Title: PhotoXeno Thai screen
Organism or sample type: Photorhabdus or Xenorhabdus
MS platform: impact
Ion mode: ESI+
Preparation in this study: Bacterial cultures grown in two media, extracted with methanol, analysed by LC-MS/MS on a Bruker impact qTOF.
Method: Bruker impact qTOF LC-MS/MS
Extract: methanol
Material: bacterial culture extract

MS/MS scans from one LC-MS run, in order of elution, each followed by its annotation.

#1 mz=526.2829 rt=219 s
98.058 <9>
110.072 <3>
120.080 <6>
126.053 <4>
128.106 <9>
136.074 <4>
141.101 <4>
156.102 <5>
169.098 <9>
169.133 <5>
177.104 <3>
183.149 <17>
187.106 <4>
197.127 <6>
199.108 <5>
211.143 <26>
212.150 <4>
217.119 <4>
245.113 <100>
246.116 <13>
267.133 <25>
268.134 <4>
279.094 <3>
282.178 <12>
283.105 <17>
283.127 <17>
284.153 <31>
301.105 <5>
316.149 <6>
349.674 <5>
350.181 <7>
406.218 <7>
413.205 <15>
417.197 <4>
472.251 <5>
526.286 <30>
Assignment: C24H40N5O8+; most likely C24H39N5O8 as [M+H]+. No structure assigned. Likely class: Polypeptides.
Peaks:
- 98.058 C5H8NO+
- 120.080 C8H10N+
- 128.106 C7H14NO+
- 141.101 C7H13N2O+
- 156.102 C8H14NO2+
- 169.098 C8H13N2O2+
- 169.133 C9H17N2O+
- 183.149 C10H19N2O+
- 187.106 C8H15N2O3+
- 197.127 C10H17N2O2+
- 199.108 C9H15N2O3+
- 211.143 C11H19N2O2+
- 267.133 C13H19N2O4+
- 283.127 C13H19N2O5+
- 284.153 C8H22N5O6+
- 472.251 C24H34N5O5+ loss of 3 H2O
- 526.286 precursor

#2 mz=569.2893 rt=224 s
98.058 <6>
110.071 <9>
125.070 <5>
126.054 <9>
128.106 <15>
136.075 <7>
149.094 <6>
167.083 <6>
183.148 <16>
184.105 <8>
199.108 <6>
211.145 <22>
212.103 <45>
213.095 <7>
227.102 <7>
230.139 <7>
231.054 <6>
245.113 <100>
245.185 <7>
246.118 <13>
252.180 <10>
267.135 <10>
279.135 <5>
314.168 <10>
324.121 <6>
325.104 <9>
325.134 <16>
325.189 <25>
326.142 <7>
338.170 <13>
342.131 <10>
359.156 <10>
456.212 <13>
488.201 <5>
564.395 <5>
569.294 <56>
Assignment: C25H41N6O9+; most likely C25H40N6O9 as [M+H]+. No structure assigned.
Peaks:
- 98.058 C5H8NO+
- 110.071 C5H8N3+
- 125.070 C6H9N2O+
- 126.054 C6H8NO2+
- 128.106 C7H14NO+
- 136.075 C8H10NO+
- 167.083 C13H11+
- 183.148 C10H19N2O+
- 212.103 C9H14N3O3+
- 245.185 C12H25N2O3+
- 325.104 C14H17N2O7+
- 325.189 C20H25N2O2+
- 338.170 C16H24N3O5+
- 342.131 C14H20N3O7+
- 569.294 precursor

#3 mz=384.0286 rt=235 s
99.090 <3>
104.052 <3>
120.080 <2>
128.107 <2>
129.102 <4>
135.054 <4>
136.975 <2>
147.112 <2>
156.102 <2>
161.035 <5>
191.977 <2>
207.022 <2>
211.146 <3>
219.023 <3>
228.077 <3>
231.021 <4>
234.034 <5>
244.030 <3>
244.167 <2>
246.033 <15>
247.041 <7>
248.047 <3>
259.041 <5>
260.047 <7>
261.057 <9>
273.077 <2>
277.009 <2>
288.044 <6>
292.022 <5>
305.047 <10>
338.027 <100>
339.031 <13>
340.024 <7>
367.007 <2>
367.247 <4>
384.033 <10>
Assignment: C14H14N3O6S2+; most likely C14H13N3O6S2 as [M+H]+. No structure assigned.
Peaks:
- 247.041 C13H11O3S+
- 260.047 C12H10N3O2S+
- 292.022 C12H10N3O2S2+ loss of C2H4O4
- 338.027 C13H12N3O4S2+ loss of CH2O2
- 384.033 precursor

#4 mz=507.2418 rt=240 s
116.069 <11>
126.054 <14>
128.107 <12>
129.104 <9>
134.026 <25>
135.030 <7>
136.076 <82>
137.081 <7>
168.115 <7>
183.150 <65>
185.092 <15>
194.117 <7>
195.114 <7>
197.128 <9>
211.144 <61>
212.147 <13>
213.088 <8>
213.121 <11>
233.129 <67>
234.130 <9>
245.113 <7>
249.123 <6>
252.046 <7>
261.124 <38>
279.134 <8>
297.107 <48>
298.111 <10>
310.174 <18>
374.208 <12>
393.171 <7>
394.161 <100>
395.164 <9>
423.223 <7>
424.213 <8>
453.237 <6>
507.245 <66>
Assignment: C24H35N4O8+; most likely C24H34N4O8 as [M+H]+. No structure assigned.
Chance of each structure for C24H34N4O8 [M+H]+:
- 0.08 CC(C)CC(N)C(=O)N1CCCC1C(=O)NC(Cc1ccc(O)cc1)C(=O)NC(CC(=O)O)C(=O)O (in silico)
- 0.05 CCC(C)C(N)C(=O)N1CCCC1C(=O)NC(Cc1ccc(O)cc1)C(=O)NC(CC(=O)O)C(=O)O (in silico)
- 0.87 not listed
Peaks:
- 126.054 C6H8NO2+
- 128.107 C7H14NO+
- 136.076 C8H10NO+
- 183.150 C10H19N2O+
- 185.092 C8H13N2O3+
- 194.117 C11H16NO2+
- 197.128 C10H17N2O2+
- 211.144 C11H19N2O2+
- 213.121 C10H17N2O3+
- 249.123 C13H17N2O3+
- 297.107 C13H17N2O6+
- 310.174 C15H24N3O4+
- 374.208 C20H28N3O4+
- 393.171 C18H25N4O6+
- 423.223 C20H31N4O6+ loss of C4H4O2
- 453.237 C21H33N4O7+ loss of C3H2O
- 507.245 precursor

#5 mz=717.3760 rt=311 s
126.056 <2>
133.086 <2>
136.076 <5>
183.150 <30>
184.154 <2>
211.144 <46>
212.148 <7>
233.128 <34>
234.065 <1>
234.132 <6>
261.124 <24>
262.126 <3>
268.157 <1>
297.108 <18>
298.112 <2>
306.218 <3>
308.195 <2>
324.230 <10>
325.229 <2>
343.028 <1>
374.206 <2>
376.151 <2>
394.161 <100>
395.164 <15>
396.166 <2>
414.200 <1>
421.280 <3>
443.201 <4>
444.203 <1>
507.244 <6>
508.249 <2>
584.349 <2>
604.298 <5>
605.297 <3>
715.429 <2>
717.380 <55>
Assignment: C35H53N6O10+; most likely C35H52N6O10 as [M+H]+. No structure assigned. Likely class: Peptidomimetics.
Peaks:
- 136.076 C8H10NO+
- 183.150 C10H19N2O+
- 211.144 C11H19N2O2+
- 233.128 C13H17N2O2+
- 717.380 precursor

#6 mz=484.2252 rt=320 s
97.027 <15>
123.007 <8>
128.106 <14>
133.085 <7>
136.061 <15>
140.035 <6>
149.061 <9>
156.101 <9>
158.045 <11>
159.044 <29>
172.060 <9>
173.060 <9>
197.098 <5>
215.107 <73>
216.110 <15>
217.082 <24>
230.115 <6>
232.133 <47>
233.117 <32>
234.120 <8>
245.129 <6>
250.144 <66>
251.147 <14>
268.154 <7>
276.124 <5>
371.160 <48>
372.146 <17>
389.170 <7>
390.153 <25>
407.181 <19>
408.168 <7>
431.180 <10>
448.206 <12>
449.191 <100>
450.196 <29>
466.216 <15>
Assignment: C22H34N3O9+; most likely C22H30N2O9 as [M+NH4]+. No structure assigned.
Peaks:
- 97.027 C5H5O2+
- 128.106 C7H14NO+
- 133.085 C6H13O3+
- 136.061 C4H10NO4+
- 140.035 C6H6NO3+
- 149.061 C9H9O2+
- 156.101 C8H14NO2+
- 158.045 C6H8NO4+
- 159.044 C10H7O2+
- 172.060 C7H10NO4+
- 173.060 C11H9O2+
- 215.107 C14H15O2+
- 217.082 C8H13N2O5+
- 232.133 C14H18NO2+
- 233.117 C14H17O3+
- 250.144 C14H20NO3+
- 268.154 C14H22NO4+
- 276.124 C15H18NO4+
- 371.160 C20H23N2O5+
- 372.146 C20H22NO6+
- 389.170 C20H25N2O6+ loss of C2H9NO3
- 390.153 C20H24NO7+ loss of C2H10N2O2
- 407.181 C20H27N2O7+ loss of C2H7NO2
- 431.180 C22H27N2O7+ loss of 2 H2O + NH3
- 448.206 C22H30N3O7+ loss of 2 H2O
- 449.191 C22H29N2O8+ loss of H2O + NH3
- 466.216 C22H32N3O8+ loss of H2O

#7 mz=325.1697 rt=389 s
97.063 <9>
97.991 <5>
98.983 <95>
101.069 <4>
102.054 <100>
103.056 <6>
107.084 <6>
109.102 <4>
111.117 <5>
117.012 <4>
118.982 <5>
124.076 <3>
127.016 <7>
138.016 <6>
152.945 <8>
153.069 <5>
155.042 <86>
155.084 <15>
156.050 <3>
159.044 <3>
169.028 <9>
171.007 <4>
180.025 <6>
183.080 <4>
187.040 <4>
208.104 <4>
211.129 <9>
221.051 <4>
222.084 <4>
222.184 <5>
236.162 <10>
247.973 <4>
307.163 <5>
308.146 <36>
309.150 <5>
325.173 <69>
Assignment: C14H26N2NaO5+; most likely C14H26N2O5 as [M+Na]+. No structure assigned.
Chance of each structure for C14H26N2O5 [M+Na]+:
- 0.15 3-hydroxydecanoyl asparagine, CCCCCCCC(O)CC(=O)NC(CC(N)=O)C(=O)O (in silico)
- 0.85 not listed
Peaks:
- 101.069 C4H9N2O+
- 102.054 C4H8NO2+
- 111.117 C8H15+
- 153.069 C12H9+
- 155.084 C12H11+
- 180.025 C6H7NNaO4+
- 307.163 C14H24N2NaO4+ loss of H2O
- 308.146 C14H23NNaO5+ loss of NH3
- 325.173 precursor

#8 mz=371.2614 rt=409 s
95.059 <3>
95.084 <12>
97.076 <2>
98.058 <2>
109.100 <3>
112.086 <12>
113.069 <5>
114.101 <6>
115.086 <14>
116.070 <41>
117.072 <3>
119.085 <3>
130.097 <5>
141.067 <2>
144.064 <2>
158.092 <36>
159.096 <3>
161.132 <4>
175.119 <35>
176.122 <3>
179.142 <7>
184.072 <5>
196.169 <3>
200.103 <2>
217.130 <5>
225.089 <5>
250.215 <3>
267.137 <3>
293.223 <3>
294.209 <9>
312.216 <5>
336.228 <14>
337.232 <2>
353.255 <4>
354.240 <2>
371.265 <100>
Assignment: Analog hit: 3-hydroxyundecanoyl arginine | CCCCCCCCC(O)CC(=O)NC(CCCNC(=N)N)C(=O)O | [M+H]+ | delta +12.0000 | +C. That gives C18H34N4O4 ([M+H]+). The scaffold is a hypothesis.
Peaks:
- 95.059 C5H7N2+
- 95.084 C7H11+
- 97.076 C5H9N2+
- 109.100 C8H13+
- 112.086 C5H10N3+
- 113.069 C5H9N2O+
- 114.101 C5H12N3+
- 115.086 C5H11N2O+
- 116.070 C5H10NO2+
- 130.097 C5H12N3O+
- 158.092 C6H12N3O2+
- 161.132 C12H17+
- 175.119 C6H15N4O2+
- 179.142 C12H19O+
- 196.169 C12H22NO+
- 200.103 C8H14N3O3+
- 217.130 C8H17N4O3+
- 250.215 C16H28NO+
- 293.223 C17H29N2O2+ loss of CH6N2O2
- 312.216 C17H30NO4+ loss of CH5N3
- 336.228 C18H30N3O3+ loss of H2O + NH3
- 353.255 C18H33N4O3+ loss of H2O
- 354.240 C18H32N3O4+ loss of NH3
- 371.265 precursor

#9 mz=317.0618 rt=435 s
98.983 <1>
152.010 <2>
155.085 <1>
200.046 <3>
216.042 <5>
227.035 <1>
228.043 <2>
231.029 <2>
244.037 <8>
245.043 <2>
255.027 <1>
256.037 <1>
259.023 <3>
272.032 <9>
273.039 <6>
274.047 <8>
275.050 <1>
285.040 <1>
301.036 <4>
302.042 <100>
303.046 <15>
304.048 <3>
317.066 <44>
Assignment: Ion formula C16H13O7+; adduct and structure open.
Peaks:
- 273.039 C14H9O6+ loss of C2H4O
- 301.036 C15H9O7+ loss of CH4
- 317.066 precursor

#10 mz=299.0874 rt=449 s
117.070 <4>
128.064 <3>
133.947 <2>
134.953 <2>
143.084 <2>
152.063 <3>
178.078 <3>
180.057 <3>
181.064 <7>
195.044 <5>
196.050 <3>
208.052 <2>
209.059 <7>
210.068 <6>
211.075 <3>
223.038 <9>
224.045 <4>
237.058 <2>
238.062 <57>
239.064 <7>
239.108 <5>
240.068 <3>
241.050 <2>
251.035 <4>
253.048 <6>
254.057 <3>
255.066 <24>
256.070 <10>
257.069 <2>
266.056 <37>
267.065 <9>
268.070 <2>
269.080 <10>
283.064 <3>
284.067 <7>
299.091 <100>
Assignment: C17H15O5+; most likely C17H14O5 as [M+H]+. No structure assigned.
Peaks:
- 117.070 C9H9+
- 181.064 C13H9O+
- 195.044 C13H7O2+
- 209.059 C14H9O2+ loss of C3H6O3
- 253.048 C15H9O4+ loss of C2H6O
- 255.066 C15H11O4+ loss of C2H4O
- 267.065 C16H11O4+ loss of CH4O
- 269.080 C16H13O4+ loss of CH2O
- 299.091 precursor

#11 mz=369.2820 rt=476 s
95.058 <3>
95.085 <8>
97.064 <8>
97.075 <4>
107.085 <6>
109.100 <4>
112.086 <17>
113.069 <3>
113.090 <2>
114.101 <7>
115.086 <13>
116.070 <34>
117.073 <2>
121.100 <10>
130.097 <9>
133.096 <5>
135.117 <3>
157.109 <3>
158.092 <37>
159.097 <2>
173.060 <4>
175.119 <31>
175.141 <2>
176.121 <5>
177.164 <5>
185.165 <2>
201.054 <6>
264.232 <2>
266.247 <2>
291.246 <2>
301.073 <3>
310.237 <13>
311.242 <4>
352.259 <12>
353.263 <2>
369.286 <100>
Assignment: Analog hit: FA 12:1 amide of arginine | [M+H]+ | delta +14.0157 | +CH2. Likely C19H36N4O3, observed as [M+H]+. Most simply one more CH2 (methylated form or homolog), position undetermined. The link is tentative.
Peaks:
- 95.085 C7H11+
- 97.075 C5H9N2+
- 107.085 C8H11+
- 109.100 C8H13+
- 112.086 C5H10N3+
- 113.069 C5H9N2O+
- 114.101 C5H12N3+
- 115.086 C5H11N2O+
- 116.070 C5H10NO2+
- 121.100 C9H13+
- 130.097 C5H12N3O+
- 133.096 C5H13N2O2+
- 135.117 C10H15+
- 158.092 C6H12N3O2+
- 177.164 C13H21+
- 264.232 C17H30NO+
- 266.247 C17H32NO+
- 310.237 C18H32NO3+ loss of CH5N3
- 352.259 C19H34N3O3+ loss of NH3
- 369.286 precursor

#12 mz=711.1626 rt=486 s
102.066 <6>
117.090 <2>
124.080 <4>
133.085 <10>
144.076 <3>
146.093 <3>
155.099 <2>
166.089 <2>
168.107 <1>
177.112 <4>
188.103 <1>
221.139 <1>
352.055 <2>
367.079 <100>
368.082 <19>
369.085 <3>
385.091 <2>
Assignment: Ion formula C36H32NaO14+; adduct and structure open.
Peaks:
- 133.085 C6H13O3+

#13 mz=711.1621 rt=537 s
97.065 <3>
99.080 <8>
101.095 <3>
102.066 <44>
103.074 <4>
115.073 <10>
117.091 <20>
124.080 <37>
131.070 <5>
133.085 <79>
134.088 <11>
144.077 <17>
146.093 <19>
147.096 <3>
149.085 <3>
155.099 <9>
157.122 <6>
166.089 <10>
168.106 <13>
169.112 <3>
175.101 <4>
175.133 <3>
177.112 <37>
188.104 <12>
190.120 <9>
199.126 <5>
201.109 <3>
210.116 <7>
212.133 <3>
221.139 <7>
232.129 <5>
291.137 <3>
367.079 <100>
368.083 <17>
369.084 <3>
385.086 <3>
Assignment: Ion formula C36H32NaO14+; adduct and structure open.
Peaks:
- 99.080 C6H11O+
- 115.073 C6H11O2+
- 117.091 C6H13O2+
- 131.070 C6H11O3+
- 133.085 C6H13O3+
- 157.122 C9H17O2+
- 177.112 C8H17O4+

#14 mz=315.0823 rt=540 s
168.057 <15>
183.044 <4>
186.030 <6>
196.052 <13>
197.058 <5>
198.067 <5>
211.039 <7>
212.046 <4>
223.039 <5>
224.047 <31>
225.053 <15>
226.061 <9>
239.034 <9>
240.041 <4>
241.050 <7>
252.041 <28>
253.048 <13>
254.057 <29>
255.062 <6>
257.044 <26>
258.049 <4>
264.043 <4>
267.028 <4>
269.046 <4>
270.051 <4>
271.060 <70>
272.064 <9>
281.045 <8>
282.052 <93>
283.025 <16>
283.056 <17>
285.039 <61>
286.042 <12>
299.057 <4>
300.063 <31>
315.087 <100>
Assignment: Level 3: related to the [M+H]+ ion of Obtusin, COc1cc2c(c(O)c1OC)C(=O)c1c(cc(C)c(O)c1OC)C2=O, with -CH2O (-30.0106 Da). So [M+H]+ of C17H14O6. The scaffold is a hypothesis.
Peaks:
- 183.044 C12H7O2+
- 211.039 C13H7O3+
- 241.050 C14H9O4+ loss of C3H6O2
- 257.044 C14H9O5+ loss of C3H6O
- 271.060 C15H11O5+ loss of C2H4O
- 285.039 C15H9O6+ loss of C2H6
- 315.087 precursor

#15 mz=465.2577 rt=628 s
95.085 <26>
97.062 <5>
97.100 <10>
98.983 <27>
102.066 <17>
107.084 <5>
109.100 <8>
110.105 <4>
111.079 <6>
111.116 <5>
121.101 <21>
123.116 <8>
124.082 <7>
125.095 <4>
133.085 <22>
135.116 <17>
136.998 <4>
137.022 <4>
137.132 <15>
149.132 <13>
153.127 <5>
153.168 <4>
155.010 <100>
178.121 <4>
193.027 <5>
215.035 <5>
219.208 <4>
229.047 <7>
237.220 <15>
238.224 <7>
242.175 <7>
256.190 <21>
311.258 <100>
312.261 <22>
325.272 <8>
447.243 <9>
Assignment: Ion formula C22H42O8P+; adduct and structure open. Likely class: Glycerophospholipids.
Peaks:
- 95.085 C7H11+
- 97.100 C7H13+
- 98.983 H4O4P+
- 107.084 C8H11+
- 109.100 C8H13+
- 111.079 C7H11O+
- 111.116 C8H15+
- 121.101 C9H13+
- 123.116 C9H15+
- 125.095 C8H13O+
- 133.085 C6H13O3+
- 135.116 C10H15+
- 136.998 C3H6O4P+
- 137.132 C10H17+
- 149.132 C11H17+
- 153.127 C10H17O+
- 237.220 C16H29O+
- 311.258 C19H35O3+
- 325.272 C20H37O3+
- 447.243 C22H40O7P+ loss of H2O

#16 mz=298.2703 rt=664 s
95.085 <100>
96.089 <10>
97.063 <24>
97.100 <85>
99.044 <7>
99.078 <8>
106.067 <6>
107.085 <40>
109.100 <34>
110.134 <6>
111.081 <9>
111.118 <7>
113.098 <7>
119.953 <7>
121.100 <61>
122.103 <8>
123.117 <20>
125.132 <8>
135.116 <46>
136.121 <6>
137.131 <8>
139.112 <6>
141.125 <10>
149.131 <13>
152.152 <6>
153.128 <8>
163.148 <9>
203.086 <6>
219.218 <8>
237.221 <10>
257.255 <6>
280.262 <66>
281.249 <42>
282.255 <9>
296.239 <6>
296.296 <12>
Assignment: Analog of NAE 18:1; mass difference -28.0313, -C2H4. So [M+H]+ of C18H35NO2. The formula is firmer than the structure.
Peaks:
- 95.085 C7H11+
- 97.063 C6H9O+
- 97.100 C7H13+
- 99.044 C5H7O2+
- 99.078 C6H11O+
- 107.085 C8H11+
- 109.100 C8H13+
- 111.081 C7H11O+
- 111.118 C8H15+
- 121.100 C9H13+
- 123.117 C9H15+
- 135.116 C10H15+
- 137.131 C10H17+
- 139.112 C9H15O+
- 149.131 C11H17+
- 153.128 C10H17O+
- 163.148 C12H19+
- 280.262 C18H34NO+ loss of H2O
